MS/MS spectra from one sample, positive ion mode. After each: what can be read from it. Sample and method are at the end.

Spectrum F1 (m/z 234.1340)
83.0494   13% = C5H7O+ (loss of C5H13NO4)
101.0591   12% = C5H9O2+ (loss of C5H11NO3)
111.0440   56% = C6H7O2+ (loss of C4H13NO3)
112.0472   3%
113.0605   10% = C6H9O2+ (loss of C4H11NO3)
127.0756   13% = C7H11O2+ (loss of C3H9NO3)
129.0546   9% = C6H9O3+ (loss of C4H11NO2)
130.0577   2%
133.0522   3%
137.0592   3%
155.0701   100% = C8H11O3+ (loss of C2H9NO2)
156.0742   5%
173.0810   88% = C8H13O4+ (loss of C2H7NO)
174.0836   5%
217.1076   30% = C10H17O5+ (loss of NH3)
218.1121   2%
-> The ion is C10H20NO5+. (p = 1.00). RT = 3.5 min

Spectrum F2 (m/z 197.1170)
79.0521   11%
91.0551   29% = C7H7+ (loss of C4H10O3)
93.0706   16% = C7H9+ (loss of C4H8O3)
105.0697   69% = C8H9+ (loss of C3H8O3)
107.0852   48% = C8H11+ (loss of C3H6O3)
109.0658   11%
118.0773   11% = C9H10+•
119.0606   11%
119.0857   15% = C9H11+ (loss of C2H6O3)
131.0857   13% = C10H11+ (loss of CH6O3)
133.1007   100% = C10H13+ (loss of CH2O2 + H2O)
134.1026   15%
135.0818   9%
135.1158   17% = C10H15+ (loss of CH2O3)
146.0739   14%
161.0982   31%
179.1067   50% = C11H15O2+ (loss of H2O)
182.0829   47%
-> Level 3: C11H16O3 | [M+H]+ | Loliolide or isomer | C12=CC(=O)OC1(C)CC(O)CC2(C)C. RT = 3.7 min

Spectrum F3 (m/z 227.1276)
79.0537   6% = C6H7+ (loss of C6H12O4)
93.0693   17% = C7H9+ (loss of C5H10O4)
105.0467   8%
105.0698   36% = C8H9+ (loss of C4H10O4)
107.0855   10% = C8H11+ (loss of C4H8O4)
109.0632   26%
119.0876   11%
121.0646   56% = C8H9O+ (loss of C4H10O3)
121.1014   92% = C9H13+ (loss of C3H6O4)
122.1038   7%
123.0819   9%
125.0961   18% = C8H13O+ (loss of C4H6O3)
133.0748   12%
139.1110   29% = C9H15O+ (loss of C3H4O3)
149.0959   100% = C10H13O+ (loss of C2H6O3)
150.0995   12%
165.0480   11%
167.1059   34% = C10H15O2+ (loss of C2H4O2)
-> Likely formula C12H18O4 ([M+H]+, ion C12H19O4+). (p = 0.98). RT = 4.0 min

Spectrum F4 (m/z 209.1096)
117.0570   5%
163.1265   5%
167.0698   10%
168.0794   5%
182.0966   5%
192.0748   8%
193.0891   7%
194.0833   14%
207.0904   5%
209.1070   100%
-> No annotation. RT = 3.6 min

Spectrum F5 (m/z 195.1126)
80.0505   3%
107.0559   9%
121.0761   16% = C7H9N2+ (loss of C3H6O2)
122.0839   24% = C7H10N2+•
123.0914   26% = C7H11N2+ (loss of C3H4O2)
124.0948   4%
133.0762   3%
134.0843   3%
135.0438   7% = C8H7O2+ (loss of C2H8N2)
135.0918   6% = C8H11N2+ (loss of C2H4O2)
136.0989   6%
138.0673   3%
139.0856   5% = C7H11N2O+ (loss of C3H4O)
149.1074   100% = C9H13N2+ (loss of CH2O2)
150.1119   12%
152.0701   5% = C8H10NO2+ (loss of C2H5N)
177.1002   4%
-> Likely formula C10H14N2O2 ([M+H]+, ion C10H15N2O2+). Class: Diazines. (p = 0.96). RT = 3.2 min.
Possible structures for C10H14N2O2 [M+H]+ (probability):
- 4-(5,6-dimethylpyrazin-2-yl)butanoic acid, Cc1ncc(CCCC(=O)O)nc1C 0.10
- Cc1cnc(C)c(CCCC(=O)O)n1 (in silico) 0.07
- Cc1cnc(CCCC(=O)O)c(C)n1 (in silico) 0.04
- none of these 0.79

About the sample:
Source given for the study: food metagenome
Instrument: maXis
Preparation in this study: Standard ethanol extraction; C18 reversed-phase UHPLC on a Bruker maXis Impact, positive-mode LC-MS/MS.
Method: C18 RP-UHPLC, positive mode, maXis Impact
Extract: ethanol
Title: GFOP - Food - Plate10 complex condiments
